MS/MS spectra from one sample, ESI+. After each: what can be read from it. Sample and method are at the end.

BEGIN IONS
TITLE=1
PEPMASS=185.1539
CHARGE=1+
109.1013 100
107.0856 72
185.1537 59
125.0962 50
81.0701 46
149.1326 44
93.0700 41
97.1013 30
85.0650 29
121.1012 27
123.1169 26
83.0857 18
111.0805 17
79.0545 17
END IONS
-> Ion C11H21O2+, likely [M+H]+ of C11H20O2; structure open. Confidence 0.88. Elutes at 7.6 min.
Peaks:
185.1537 C11H21O2+ precursor
149.1326 C11H17+
125.0962 C8H13O+
123.1169 C9H15+
111.0805 C7H11O+
109.1013 C8H13+
107.0856 C8H11+
97.1013 C7H13+
93.0700 C7H9+
85.0650 C5H9O+
83.0857 C6H11+
81.0701 C6H9+
79.0545 C6H7+

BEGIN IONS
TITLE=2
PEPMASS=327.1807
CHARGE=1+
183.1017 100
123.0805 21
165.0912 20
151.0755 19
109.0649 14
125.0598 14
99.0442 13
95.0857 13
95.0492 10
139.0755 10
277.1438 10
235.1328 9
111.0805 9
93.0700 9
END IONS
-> The ion is C17H27O6+. Confidence 0.99. Elutes at 7.6 min.
Peaks:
277.1438 C16H21O4+
235.1328 C14H19O3+
183.1017 C10H15O3+
151.0755 C9H11O2+
139.0755 C8H11O2+
111.0805 C7H11O+
109.0649 C7H9O+
99.0442 C5H7O2+
95.0857 C7H11+
95.0492 C6H7O+
93.0700 C7H9+

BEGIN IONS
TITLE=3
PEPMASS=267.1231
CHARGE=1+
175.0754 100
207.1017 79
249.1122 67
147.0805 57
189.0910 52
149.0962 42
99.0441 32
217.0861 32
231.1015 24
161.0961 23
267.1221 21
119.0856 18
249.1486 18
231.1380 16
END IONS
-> The ion is C14H19O5+. Confidence 1.00. Elutes at 7.7 min.
Peaks:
267.1221 C14H19O5+ precursor
249.1122 C14H17O4+
231.1015 C14H15O3+
217.0861 C13H13O3+
207.1017 C12H15O3+
189.0910 C12H13O2+
175.0754 C11H11O2+
161.0961 C11H13O+
147.0805 C10H11O+
119.0856 C9H11+
99.0441 C5H7O2+

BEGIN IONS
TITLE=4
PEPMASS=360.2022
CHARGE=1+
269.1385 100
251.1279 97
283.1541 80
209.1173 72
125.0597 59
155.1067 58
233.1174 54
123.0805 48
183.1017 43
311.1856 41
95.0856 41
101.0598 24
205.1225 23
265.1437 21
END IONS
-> Ion C17H30NO7+, likely [M+NH4]+ of C17H26O7; structure open. Confidence 0.98. Elutes at 7.7 min.
Peaks:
283.1541 C15H23O5+
269.1385 C14H21O5+
265.1437 C15H21O4+
251.1279 C14H19O4+
233.1174 C14H17O3+
209.1173 C12H17O3+
183.1017 C10H15O3+
155.1067 C9H15O2+
101.0598 C5H9O2+
95.0856 C7H11+

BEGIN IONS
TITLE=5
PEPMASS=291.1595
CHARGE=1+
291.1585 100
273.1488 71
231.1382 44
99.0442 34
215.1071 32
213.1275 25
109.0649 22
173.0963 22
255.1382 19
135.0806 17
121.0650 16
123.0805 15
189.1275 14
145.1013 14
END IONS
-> The ion is C17H23O4+. Confidence 0.99. Elutes at 7.8 min.
Peaks:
291.1585 C17H23O4+ precursor
273.1488 C17H21O3+
255.1382 C17H19O2+
231.1382 C15H19O2+
215.1071 C14H15O2+
213.1275 C15H17O+
189.1275 C13H17O+
173.0963 C12H13O+
109.0649 C7H9O+
99.0442 C5H7O2+

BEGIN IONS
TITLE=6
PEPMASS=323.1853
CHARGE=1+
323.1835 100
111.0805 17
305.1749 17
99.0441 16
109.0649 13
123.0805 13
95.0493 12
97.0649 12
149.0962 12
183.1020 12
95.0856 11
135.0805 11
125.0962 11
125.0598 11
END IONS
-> The ion is C18H27O5+. Confidence 0.98. Elutes at 7.9 min.
Peaks:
323.1835 C18H27O5+ precursor
305.1749 C18H25O4+
183.1020 C10H15O3+
125.0962 C8H13O+
111.0805 C7H11O+
109.0649 C7H9O+
99.0441 C5H7O2+
97.0649 C6H9O+
95.0856 C7H11+
95.0493 C6H7O+

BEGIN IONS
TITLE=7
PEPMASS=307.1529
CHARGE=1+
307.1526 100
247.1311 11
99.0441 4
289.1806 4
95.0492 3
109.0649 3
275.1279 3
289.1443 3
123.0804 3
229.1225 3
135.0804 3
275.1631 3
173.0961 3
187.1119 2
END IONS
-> Ion C15H24NaO5+, likely [M+Na]+ of C15H24O5; structure open. Confidence 0.95. Elutes at 7.9 min.
Peaks:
307.1526 C15H24NaO5+ precursor
247.1311 C13H20NaO3+
229.1225 C15H17O2+
187.1119 C13H15O+
173.0961 C12H13O+
109.0649 C7H9O+
99.0441 C5H7O2+
95.0492 C6H7O+

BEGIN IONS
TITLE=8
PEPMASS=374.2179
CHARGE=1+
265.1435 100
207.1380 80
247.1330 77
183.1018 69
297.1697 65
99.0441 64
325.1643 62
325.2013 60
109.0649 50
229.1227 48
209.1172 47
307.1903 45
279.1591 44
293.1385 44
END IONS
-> Ion C18H32NO7+, likely [M+NH4]+ of C18H28O7; structure open. Confidence 0.95. Elutes at 8.0 min.
Peaks:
325.1643 C17H25O6+
297.1697 C16H25O5+
293.1385 C16H21O5+
279.1591 C16H23O4+
265.1435 C15H21O4+
247.1330 C15H19O3+
229.1227 C15H17O2+
209.1172 C12H17O3+
207.1380 C13H19O2+
183.1018 C10H15O3+
109.0649 C7H9O+
99.0441 C5H7O2+

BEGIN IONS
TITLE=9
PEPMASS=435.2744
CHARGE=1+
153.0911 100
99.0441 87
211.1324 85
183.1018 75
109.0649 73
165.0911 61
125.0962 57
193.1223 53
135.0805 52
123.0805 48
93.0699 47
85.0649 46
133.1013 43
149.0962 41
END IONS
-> The ion is C25H39O6+. Confidence 0.99. Elutes at 8.0 min.
Peaks:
211.1324 C12H19O3+
193.1223 C12H17O2+
183.1018 C10H15O3+
153.0911 C9H13O2+
125.0962 C8H13O+
109.0649 C7H9O+
99.0441 C5H7O2+
93.0699 C7H9+
85.0649 C5H9O+

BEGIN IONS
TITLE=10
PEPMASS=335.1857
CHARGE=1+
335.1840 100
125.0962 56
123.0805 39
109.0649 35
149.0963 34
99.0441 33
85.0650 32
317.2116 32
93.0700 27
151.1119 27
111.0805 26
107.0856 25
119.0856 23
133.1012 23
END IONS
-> The ion is best explained as C19H27O5+. Elutes at 8.3 min.
Peaks:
335.1840 C19H27O5+ precursor
151.1119 C10H15O+
125.0962 C8H13O+
119.0856 C9H11+
111.0805 C7H11O+
109.0649 C7H9O+
107.0856 C8H11+
99.0441 C5H7O2+
93.0700 C7H9+
85.0650 C5H9O+

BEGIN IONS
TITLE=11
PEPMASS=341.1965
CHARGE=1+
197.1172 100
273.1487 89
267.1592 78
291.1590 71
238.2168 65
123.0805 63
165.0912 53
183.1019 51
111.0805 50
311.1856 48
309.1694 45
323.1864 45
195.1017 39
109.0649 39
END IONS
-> Ion formula probably C18H29O6+. Confidence 0.87. Elutes at 8.3 min.
Peaks:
311.1856 C17H27O5+
309.1694 C17H25O5+
291.1590 C17H23O4+
273.1487 C17H21O3+
267.1592 C15H23O4+
197.1172 C11H17O3+
195.1017 C11H15O3+
183.1019 C10H15O3+
111.0805 C7H11O+
109.0649 C7H9O+

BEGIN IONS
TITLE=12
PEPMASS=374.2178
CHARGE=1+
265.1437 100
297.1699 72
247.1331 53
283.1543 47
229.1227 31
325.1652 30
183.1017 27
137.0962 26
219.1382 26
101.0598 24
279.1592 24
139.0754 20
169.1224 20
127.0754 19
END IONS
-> Ion C18H32NO7+, likely [M+NH4]+ of C18H28O7; structure open. Confidence 0.98. Elutes at 8.4 min.
Peaks:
325.1652 C17H25O6+
297.1699 C16H25O5+
283.1543 C15H23O5+
279.1592 C16H23O4+
265.1437 C15H21O4+
247.1331 C15H19O3+
229.1227 C15H17O2+
183.1017 C10H15O3+
169.1224 C10H17O2+
139.0754 C8H11O2+
137.0962 C9H13O+
127.0754 C7H11O2+
101.0598 C5H9O2+

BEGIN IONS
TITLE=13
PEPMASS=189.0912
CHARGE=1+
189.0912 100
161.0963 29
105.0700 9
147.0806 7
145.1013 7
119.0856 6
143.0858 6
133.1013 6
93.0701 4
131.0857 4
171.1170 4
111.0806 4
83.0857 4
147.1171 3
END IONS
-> The ion is C12H13O2+. Confidence 0.99. Elutes at 8.4 min.
Peaks:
189.0912 C12H13O2+ precursor
161.0963 C11H13O+
147.0806 C10H11O+
143.0858 C11H11+
131.0857 C10H11+
119.0856 C9H11+
105.0700 C8H9+
93.0701 C7H9+

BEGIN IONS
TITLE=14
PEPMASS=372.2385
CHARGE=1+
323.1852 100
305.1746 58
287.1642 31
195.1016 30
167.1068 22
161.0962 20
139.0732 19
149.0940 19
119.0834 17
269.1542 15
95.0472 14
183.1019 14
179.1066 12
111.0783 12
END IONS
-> Ion C19H34NO6+, likely [M+NH4]+ of C19H30O6; structure open. Confidence 0.97. Elutes at 8.5 min.
Peaks:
323.1852 C18H27O5+
305.1746 C18H25O4+
287.1642 C18H23O3+
269.1542 C18H21O2+
195.1016 C11H15O3+
183.1019 C10H15O3+
179.1066 C11H15O2+
167.1068 C10H15O2+
161.0962 C11H13O+

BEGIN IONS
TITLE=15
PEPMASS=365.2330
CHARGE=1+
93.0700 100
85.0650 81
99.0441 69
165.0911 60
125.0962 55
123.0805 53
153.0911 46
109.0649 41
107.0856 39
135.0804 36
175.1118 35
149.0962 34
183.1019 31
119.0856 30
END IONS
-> The ion is C21H33O5+. Confidence 1.00. Elutes at 8.5 min.
Peaks:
183.1019 C10H15O3+
175.1118 C12H15O+
153.0911 C9H13O2+
125.0962 C8H13O+
119.0856 C9H11+
109.0649 C7H9O+
107.0856 C8H11+
99.0441 C5H7O2+
93.0700 C7H9+
85.0650 C5H9O+

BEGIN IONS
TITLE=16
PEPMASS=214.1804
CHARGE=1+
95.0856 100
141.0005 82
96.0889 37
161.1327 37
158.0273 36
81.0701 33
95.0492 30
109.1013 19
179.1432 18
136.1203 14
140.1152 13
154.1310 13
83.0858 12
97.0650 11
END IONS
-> The ion is C12H24NO2+. Confidence 0.91. Elutes at 8.6 min.
Peaks:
179.1432 C12H19O+
161.1327 C12H17+
109.1013 C8H13+
97.0650 C6H9O+
95.0856 C7H11+
95.0492 C6H7O+
83.0858 C6H11+
81.0701 C6H9+

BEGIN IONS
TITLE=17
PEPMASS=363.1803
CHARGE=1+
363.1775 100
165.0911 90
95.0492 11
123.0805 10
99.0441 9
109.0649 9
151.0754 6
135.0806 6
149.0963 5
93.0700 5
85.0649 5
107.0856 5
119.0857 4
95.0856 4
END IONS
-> Not annotated. Elutes at 8.7 min.

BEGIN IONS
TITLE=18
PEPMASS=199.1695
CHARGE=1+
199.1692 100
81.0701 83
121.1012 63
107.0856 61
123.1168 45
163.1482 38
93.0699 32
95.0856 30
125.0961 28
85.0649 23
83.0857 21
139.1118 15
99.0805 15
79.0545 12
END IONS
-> Ion C12H23O2+, likely [M+H]+ of C12H22O2; structure open. Confidence 0.81. Elutes at 8.7 min.
Peaks:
199.1692 C12H23O2+ precursor
163.1482 C12H19+
139.1118 C9H15O+
125.0961 C8H13O+
123.1168 C9H15+
107.0856 C8H11+
99.0805 C6H11O+
95.0856 C7H11+
93.0699 C7H9+
85.0649 C5H9O+
83.0857 C6H11+
81.0701 C6H9+
79.0545 C6H7+

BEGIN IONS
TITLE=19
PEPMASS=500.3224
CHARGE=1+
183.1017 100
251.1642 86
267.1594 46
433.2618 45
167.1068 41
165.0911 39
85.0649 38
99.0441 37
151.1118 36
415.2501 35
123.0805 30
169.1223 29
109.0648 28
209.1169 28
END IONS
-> Ion C26H46NO8+, likely [M+NH4]+ of C26H42O8; structure open. Confidence 0.91. Elutes at 8.7 min.
Peaks:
267.1594 C15H23O4+
251.1642 C15H23O3+
209.1169 C12H17O3+
183.1017 C10H15O3+
169.1223 C10H17O2+
167.1068 C10H15O2+
151.1118 C10H15O+
109.0648 C7H9O+
99.0441 C5H7O2+
85.0649 C5H9O+

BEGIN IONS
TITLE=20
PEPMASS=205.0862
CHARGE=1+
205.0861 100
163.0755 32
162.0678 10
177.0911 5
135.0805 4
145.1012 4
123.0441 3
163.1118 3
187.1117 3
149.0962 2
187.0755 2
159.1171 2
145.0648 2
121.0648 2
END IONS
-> The ion is C12H13O3+. Confidence 1.00. Elutes at 8.8 min.
Peaks:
205.0861 C12H13O3+ precursor
187.0755 C12H11O2+
177.0911 C11H13O2+
163.0755 C10H11O2+
162.0678 C10H10O2+•
145.0648 C10H9O+
123.0441 C7H7O2+

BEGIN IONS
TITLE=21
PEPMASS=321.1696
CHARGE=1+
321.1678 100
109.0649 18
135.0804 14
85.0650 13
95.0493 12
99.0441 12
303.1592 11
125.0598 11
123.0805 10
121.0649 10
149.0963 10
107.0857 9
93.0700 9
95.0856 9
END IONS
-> The ion is C18H25O5+. Confidence 0.99. Elutes at 8.8 min.
Peaks:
321.1678 C18H25O5+ precursor
303.1592 C18H23O4+
109.0649 C7H9O+
107.0857 C8H11+
99.0441 C5H7O2+
95.0856 C7H11+
95.0493 C6H7O+
93.0700 C7H9+
85.0650 C5H9O+

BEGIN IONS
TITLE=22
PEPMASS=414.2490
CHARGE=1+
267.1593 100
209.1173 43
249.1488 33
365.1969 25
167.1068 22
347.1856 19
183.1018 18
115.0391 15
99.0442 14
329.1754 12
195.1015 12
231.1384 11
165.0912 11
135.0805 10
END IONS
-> Ion C21H36NO7+, likely [M+NH4]+ of C21H32O7; structure open. Confidence 0.97. Elutes at 8.8 min.
Peaks:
365.1969 C20H29O6+
347.1856 C20H27O5+
329.1754 C20H25O4+
267.1593 C15H23O4+
249.1488 C15H21O3+
209.1173 C12H17O3+
195.1015 C11H15O3+
183.1018 C10H15O3+
167.1068 C10H15O2+
115.0391 C5H7O3+
99.0442 C5H7O2+

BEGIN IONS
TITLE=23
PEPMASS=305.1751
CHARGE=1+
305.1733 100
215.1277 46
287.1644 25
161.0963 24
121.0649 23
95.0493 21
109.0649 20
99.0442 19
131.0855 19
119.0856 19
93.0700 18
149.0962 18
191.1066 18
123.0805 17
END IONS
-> The ion is C18H25O4+. Confidence 1.00. Elutes at 8.9 min.
Peaks:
305.1733 C18H25O4+ precursor
287.1644 C18H23O3+
215.1277 C11H19O4+
191.1066 C12H15O2+
161.0963 C11H13O+
131.0855 C10H11+
119.0856 C9H11+
109.0649 C7H9O+
99.0442 C5H7O2+
95.0493 C6H7O+
93.0700 C7H9+

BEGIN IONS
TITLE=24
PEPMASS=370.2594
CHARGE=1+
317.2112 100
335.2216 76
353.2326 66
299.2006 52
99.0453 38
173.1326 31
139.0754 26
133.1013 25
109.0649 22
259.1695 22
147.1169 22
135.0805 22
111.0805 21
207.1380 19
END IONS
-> Ion C20H36NO5+, likely [M+NH4]+ of C20H32O5; structure open. Confidence 0.98. Elutes at 8.9 min.
Peaks:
353.2326 C20H33O5+
335.2216 C20H31O4+
317.2112 C20H29O3+
299.2006 C20H27O2+
259.1695 C17H23O2+
207.1380 C13H19O2+
173.1326 C13H17+
147.1169 C11H15+
139.0754 C8H11O2+
111.0805 C7H11O+
109.0649 C7H9O+

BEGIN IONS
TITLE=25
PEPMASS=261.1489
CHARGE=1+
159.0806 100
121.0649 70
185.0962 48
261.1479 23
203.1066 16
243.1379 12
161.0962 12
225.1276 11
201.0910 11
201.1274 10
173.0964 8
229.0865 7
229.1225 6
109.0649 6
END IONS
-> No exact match. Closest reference: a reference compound, Cc1ccc2c(c1)C1(C(C)C)CCC2(C)OO1 ([M+H]+ 233.1536), shifted by +27.9949 (+CO). 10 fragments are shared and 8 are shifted. Likely C16H20O3, observed as [M+H]+. Treat the relationship as a lead only. Elutes at 9.0 min.
Peaks:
261.1479 C16H21O3+ precursor
243.1379 C16H19O2+
203.1066 C13H15O2+
201.0910 C13H13O2+
185.0962 C13H13O+
173.0964 C12H13O+
159.0806 C11H11O+

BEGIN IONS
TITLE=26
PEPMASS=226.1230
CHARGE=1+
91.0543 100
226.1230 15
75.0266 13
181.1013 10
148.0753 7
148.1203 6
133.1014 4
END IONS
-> The ion is C15H16NO+. Confidence 1.00. Elutes at 9.1 min.
Peaks:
226.1230 C15H16NO+ precursor
181.1013 C14H13+
148.0753 C9H10NO+
91.0543 C7H7+

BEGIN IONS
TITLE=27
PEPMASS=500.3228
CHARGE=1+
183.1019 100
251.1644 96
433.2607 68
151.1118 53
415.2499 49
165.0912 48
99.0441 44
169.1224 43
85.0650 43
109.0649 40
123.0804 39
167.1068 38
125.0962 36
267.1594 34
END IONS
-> Ion C26H46NO8+, likely [M+NH4]+ of C26H42O8; structure open. Confidence 0.91. Elutes at 9.1 min.
Peaks:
267.1594 C15H23O4+
251.1644 C15H23O3+
183.1019 C10H15O3+
169.1224 C10H17O2+
167.1068 C10H15O2+
151.1118 C10H15O+
125.0962 C8H13O+
109.0649 C7H9O+
99.0441 C5H7O2+
85.0650 C5H9O+

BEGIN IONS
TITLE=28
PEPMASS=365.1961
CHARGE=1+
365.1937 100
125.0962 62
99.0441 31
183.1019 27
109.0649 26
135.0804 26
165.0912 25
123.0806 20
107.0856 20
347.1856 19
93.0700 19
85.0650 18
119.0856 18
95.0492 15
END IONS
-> Not annotated. Elutes at 9.1 min.

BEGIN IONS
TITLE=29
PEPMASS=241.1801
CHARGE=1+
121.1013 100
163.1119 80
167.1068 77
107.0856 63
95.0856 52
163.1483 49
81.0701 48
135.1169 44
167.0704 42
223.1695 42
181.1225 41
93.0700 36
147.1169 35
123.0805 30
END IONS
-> Ion C14H25O3+, likely [M+H]+ of C14H24O3; structure open. Confidence 0.84. Elutes at 9.1 min.
Peaks:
223.1695 C14H23O2+
181.1225 C11H17O2+
167.1068 C10H15O2+
163.1483 C12H19+
163.1119 C11H15O+
147.1169 C11H15+
135.1169 C10H15+
107.0856 C8H11+
95.0856 C7H11+
93.0700 C7H9+
81.0701 C6H9+

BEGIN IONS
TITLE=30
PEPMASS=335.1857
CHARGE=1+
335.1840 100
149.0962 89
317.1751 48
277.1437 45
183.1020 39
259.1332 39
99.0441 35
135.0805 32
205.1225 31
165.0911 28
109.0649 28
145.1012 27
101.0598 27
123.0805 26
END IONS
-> The ion is C19H27O5+. Confidence 0.97. Elutes at 9.1 min.
Peaks:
335.1840 C19H27O5+ precursor
317.1751 C19H25O4+
277.1437 C16H21O4+
259.1332 C16H19O3+
205.1225 C13H17O2+
183.1020 C10H15O3+
109.0649 C7H9O+
101.0598 C5H9O2+
99.0441 C5H7O2+

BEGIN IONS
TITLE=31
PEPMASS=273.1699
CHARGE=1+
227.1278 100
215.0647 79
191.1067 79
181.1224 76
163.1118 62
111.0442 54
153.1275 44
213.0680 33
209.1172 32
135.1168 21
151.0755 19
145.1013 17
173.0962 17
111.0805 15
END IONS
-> Ion C14H25O5+, likely [M+H]+ of C14H24O5; structure open. Confidence 0.97. Elutes at 9.2 min.
Peaks:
227.1278 C12H19O4+
209.1172 C12H17O3+
191.1067 C12H15O2+
181.1224 C11H17O2+
173.0962 C12H13O+
163.1118 C11H15O+
153.1275 C10H17O+
135.1168 C10H15+
111.0805 C7H11O+
111.0442 C6H7O2+

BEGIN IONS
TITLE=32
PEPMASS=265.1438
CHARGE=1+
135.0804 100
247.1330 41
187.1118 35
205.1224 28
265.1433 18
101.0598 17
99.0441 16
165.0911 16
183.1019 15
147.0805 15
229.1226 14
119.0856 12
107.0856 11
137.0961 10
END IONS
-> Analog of Rupestonic acid (C=C(C(=O)O)C1CCC(C)C2CC(=O)C(C)=C2C1); mass difference +15.9949, +O. (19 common, 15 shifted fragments) Formula C15H20O4, [M+H]+. The formula is firmer than the structure. Elutes at 9.2 min.
Peaks:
265.1433 C15H21O4+ precursor
247.1330 C15H19O3+
229.1226 C15H17O2+
205.1224 C13H17O2+
187.1118 C13H15O+
147.0805 C10H11O+
119.0856 C9H11+
107.0856 C8H11+
99.0441 C5H7O2+

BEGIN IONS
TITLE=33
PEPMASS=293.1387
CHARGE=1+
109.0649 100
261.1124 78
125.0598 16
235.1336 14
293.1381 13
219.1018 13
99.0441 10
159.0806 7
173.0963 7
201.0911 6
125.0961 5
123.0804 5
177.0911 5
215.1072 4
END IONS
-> The ion is C16H21O5+. Confidence 0.95. Elutes at 9.2 min.
Peaks:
293.1381 C16H21O5+ precursor
261.1124 C15H17O4+
235.1336 C14H19O3+
219.1018 C13H15O3+
215.1072 C14H15O2+
201.0911 C13H13O2+
177.0911 C11H13O2+
173.0963 C12H13O+
159.0806 C11H11O+
125.0961 C8H13O+
109.0649 C7H9O+
99.0441 C5H7O2+

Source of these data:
Source given for the study: environmental samples
Mass spectrometer: Q Exactive
Preparation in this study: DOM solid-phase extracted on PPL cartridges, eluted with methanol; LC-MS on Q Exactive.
Sample metadata: material: seawater dissolved organic matter (PPL extract); extract: PPL solid-phase extraction, methanol; setting: water depth 150 m
Data set: DOM - Patagonia Fjord
